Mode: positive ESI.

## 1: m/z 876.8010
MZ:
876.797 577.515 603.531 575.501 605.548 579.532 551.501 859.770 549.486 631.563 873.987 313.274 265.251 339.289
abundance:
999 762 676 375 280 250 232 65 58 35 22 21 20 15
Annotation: [M+NH4]+ of TG 52:2, C55H102O6 (rule-based lipid annotation). Only the total of carbons and double bonds is known. Eluted at 634 s.

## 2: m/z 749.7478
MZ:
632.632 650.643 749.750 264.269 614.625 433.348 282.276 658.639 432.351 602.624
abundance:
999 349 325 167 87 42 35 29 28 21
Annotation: [M+NH4]+ of Cer 48:2;O2, C48H93NO3. Eluted at 533 s.

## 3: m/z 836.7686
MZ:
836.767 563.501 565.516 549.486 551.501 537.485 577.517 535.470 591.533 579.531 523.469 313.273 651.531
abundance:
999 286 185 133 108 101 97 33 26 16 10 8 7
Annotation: Level 3: TG 49:1 | C52H98O6 | [M+NH4]+. Eluted at 627 s.

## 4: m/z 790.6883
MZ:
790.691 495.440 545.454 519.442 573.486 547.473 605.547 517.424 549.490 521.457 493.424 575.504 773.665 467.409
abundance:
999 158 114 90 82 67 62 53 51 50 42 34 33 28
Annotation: triacylglycerol; TG 46:3; C49H88O6; [M+NH4]+. Sum composition; the individual chains are not resolved. Eluted at 577 s.

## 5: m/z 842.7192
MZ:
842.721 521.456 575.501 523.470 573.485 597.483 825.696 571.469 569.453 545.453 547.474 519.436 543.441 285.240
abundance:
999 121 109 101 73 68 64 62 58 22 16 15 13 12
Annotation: Main product ions: 575.501 C37H67O4+, 523.470 C33H63O4+, 521.456 C33H61O4+. Level 3: TG 50:5 | C53H92O6 | [M+NH4]+. Eluted at 589 s.

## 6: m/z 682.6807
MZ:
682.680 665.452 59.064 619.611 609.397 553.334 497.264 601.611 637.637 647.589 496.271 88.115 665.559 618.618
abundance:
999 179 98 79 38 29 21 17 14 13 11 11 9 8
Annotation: Unknown. Eluted at 517 s.

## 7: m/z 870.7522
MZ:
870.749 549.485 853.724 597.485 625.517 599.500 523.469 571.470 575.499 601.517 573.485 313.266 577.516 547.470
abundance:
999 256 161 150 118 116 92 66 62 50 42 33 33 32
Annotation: [M+NH4]+ of TG 52:5, C55H96O6 (rule-based lipid annotation). Eluted at 602 s.

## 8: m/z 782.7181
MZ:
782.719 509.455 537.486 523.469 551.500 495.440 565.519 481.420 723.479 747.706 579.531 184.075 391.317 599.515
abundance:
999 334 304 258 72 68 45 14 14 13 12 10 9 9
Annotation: Assigned ions: 565.519 C36H69O4+, 551.500 C35H67O4+, 537.486 C34H65O4+, 523.469 C33H63O4+, 509.455 C32H61O4+, 495.440 C31H59O4+. Lipid: TG 45:0 (C48H92O6, [M+NH4]+). Sum composition; the individual chains are not resolved. Eluted at 609 s.

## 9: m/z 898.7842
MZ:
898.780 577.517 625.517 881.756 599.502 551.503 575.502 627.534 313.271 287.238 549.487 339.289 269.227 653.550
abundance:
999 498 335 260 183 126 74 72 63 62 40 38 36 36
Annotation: Level 3: TG 54:5 | C57H100O6 | [M+NH4]+. Sum composition; the individual chains are not resolved. Eluted at 617 s.

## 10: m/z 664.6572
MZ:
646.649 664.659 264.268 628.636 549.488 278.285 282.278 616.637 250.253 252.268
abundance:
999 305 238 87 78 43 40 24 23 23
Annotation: Fragments: 646.649 C43H84NO2+, 628.636 C43H82NO+, 278.285 C19H36N+, 264.268 C18H34N+. Likely formula C43H85NO3 ([M+H]+, ion C43H86NO3+). Eluted at 545 s.

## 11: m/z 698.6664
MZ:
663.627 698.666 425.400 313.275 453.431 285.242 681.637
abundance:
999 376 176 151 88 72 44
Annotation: Fragment formulas: 663.627 C43H83O4+, 425.400 C27H53O3+, 313.275 C19H37O3+. Ion formula probably C43H88NO5+. Eluted at 575 s.

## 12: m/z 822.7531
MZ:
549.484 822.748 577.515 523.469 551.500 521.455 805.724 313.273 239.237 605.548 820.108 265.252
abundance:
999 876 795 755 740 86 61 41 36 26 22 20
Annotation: Level 3: TG 48:1 | C51H96O6 | [M+NH4]+. Only the total of carbons and double bonds is known. Eluted at 617 s.

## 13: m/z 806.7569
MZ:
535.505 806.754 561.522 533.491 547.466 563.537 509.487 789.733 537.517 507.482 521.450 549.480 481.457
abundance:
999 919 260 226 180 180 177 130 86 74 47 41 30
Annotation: Ion formula probably C51H100NO5+. Eluted at 629 s.

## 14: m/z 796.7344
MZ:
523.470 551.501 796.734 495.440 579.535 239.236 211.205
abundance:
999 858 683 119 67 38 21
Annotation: Lipid: TG 46:0 (C49H94O6, [M+NH4]+). Eluted at 614 s.

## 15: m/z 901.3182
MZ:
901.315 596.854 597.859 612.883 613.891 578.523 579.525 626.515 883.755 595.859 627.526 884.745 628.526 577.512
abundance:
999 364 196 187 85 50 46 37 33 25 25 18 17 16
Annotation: No annotation. Eluted at 617 s.

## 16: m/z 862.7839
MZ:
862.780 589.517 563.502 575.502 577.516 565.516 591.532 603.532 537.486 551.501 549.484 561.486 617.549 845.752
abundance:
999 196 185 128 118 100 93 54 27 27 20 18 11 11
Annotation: Level 3: TG 51:2 | C54H100O6 | [M+NH4]+. Eluted at 627 s.

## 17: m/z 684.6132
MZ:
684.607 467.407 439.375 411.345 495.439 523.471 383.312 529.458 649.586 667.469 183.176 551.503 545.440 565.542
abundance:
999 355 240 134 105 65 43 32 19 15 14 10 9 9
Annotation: Main product ions: 467.407 C29H55O4+, 439.375 C27H51O4+, 411.345 C25H47O4+. [M+NH4]+ of TG 38:0, C41H78O6 (rule-based lipid annotation). Eluted at 543 s.

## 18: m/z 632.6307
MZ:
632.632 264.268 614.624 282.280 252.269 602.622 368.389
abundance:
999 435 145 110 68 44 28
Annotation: The ion is C42H82NO2+. Class: Sphingolipids. Eluted at 532 s.

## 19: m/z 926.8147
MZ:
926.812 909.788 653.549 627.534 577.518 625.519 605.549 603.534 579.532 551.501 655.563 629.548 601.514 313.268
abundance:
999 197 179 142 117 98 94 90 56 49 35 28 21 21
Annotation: Fragment formulas: 909.788 C59H105O6+, 653.549 C43H73O4+. triacylglycerol; TG 56:5; C59H104O6; [M+NH4]+. Sum composition; the individual chains are not resolved. Eluted at 630 s.

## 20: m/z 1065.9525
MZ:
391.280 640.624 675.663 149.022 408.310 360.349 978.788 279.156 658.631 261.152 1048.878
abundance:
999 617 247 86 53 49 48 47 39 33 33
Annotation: No annotation. Eluted at 555 s.

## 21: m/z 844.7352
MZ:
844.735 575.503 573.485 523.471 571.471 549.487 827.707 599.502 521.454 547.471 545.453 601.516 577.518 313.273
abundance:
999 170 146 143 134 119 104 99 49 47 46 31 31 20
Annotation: triacylglycerol; TG 50:4; C53H94O6; [M+NH4]+. Only the total of carbons and double bonds is known. Eluted at 599 s.

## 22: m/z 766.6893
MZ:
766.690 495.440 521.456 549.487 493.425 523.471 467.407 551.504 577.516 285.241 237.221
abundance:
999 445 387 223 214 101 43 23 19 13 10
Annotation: Lipid: TG 44:1 (C47H88O6, [M+NH4]+). Eluted at 586 s.

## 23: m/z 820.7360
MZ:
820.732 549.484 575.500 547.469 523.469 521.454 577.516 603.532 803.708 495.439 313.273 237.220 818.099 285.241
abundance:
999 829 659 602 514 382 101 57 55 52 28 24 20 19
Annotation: Lipid: TG 48:2 (C51H94O6, [M+NH4]+). Sum composition; the individual chains are not resolved. Eluted at 604 s.

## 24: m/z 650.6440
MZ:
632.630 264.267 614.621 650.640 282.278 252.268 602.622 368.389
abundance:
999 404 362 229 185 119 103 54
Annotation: Assigned ions: 632.630 C42H82NO2+, 614.621 C42H80NO+, 282.278 C18H36NO+, 264.267 C18H34N+. Head-group and chain ions give ceramide: Cer 18:1;O2/24:0, C42H83NO3, [M+H]+. Double-bond positions are not determined. Eluted at 530 s.

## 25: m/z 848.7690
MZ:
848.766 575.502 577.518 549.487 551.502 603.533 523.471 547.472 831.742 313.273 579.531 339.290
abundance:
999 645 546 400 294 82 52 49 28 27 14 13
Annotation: Fragment formulas: 577.518 C37H69O4+, 575.502 C37H67O4+, 551.502 C35H67O4+, 549.487 C35H65O4+. Lipid: TG 50:2 (C53H98O6, [M+NH4]+). Sum composition; the individual chains are not resolved. Eluted at 622 s.

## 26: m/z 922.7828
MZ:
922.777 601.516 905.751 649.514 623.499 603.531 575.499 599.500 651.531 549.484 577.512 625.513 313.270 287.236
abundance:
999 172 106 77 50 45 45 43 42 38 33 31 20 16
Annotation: triacylglycerol; TG 56:7; C59H100O6; [M+NH4]+. Sum composition; the individual chains are not resolved. Eluted at 610 s.

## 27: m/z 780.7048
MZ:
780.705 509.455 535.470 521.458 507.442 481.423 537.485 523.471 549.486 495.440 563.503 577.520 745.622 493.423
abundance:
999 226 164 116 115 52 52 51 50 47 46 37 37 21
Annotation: Main product ions: 537.485 C34H65O4+, 535.470 C34H63O4+, 521.458 C33H61O4+, 509.455 C32H61O4+, 507.442 C32H59O4+, 481.423 C30H57O4+. Lipid: TG 45:1 (C48H90O6, [M+NH4]+). Only the total of carbons and double bonds is known. Eluted at 594 s.

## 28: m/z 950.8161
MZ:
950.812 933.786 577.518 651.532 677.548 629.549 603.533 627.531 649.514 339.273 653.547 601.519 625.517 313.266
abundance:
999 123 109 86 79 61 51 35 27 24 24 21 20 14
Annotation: triacylglycerol; TG 58:7; C61H104O6; [M+NH4]+. Sum composition; the individual chains are not resolved. Eluted at 623 s.

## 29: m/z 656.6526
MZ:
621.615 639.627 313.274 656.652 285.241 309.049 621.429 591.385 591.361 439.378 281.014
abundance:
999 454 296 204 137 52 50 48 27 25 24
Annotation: Peaks explained: 639.627 C41H83O4+, 621.615 C41H81O3+, 313.274 C19H37O3+, 285.241 C17H33O3+. Ion formula probably C41H86NO4+. Eluted at 576 s.

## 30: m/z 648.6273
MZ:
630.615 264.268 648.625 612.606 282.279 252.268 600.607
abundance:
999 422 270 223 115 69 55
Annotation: Fragment formulas: 630.615 C42H80NO2+, 264.268 C18H34N+. ceramide; Cer 18:1;O2/24:1; C42H81NO3; [M+H]+. Double-bond positions are not determined. Eluted at 507 s.

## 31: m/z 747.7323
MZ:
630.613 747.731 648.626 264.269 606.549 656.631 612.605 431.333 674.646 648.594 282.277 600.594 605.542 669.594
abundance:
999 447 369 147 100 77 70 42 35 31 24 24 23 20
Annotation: Unknown. Eluted at 508 s.

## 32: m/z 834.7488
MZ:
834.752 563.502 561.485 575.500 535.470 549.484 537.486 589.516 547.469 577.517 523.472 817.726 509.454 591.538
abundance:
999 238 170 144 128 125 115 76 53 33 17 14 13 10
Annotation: Assigned ions: 563.502 C36H67O4+, 561.485 C36H65O4+. Level 3: TG 49:2 | C52H96O6 | [M+NH4]+. Sum composition; the individual chains are not resolved. Eluted at 611 s.

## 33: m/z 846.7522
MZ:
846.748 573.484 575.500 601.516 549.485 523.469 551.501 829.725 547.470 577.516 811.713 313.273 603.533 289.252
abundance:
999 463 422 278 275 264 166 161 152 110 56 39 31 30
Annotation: triacylglycerol; TG 50:3; C53H96O6; [M+NH4]+. Sum composition; the individual chains are not resolved. Eluted at 609 s.

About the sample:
Organism: Homo sapiens
Material: cultured cells
Genotype: scrambled shRNA control
Strain: GSC 8-11
Title: Metabolomics Workbench ST000819 - GNPS - Looking for changes in lipid levels with knock out of ACADM (shACADM) (part II)
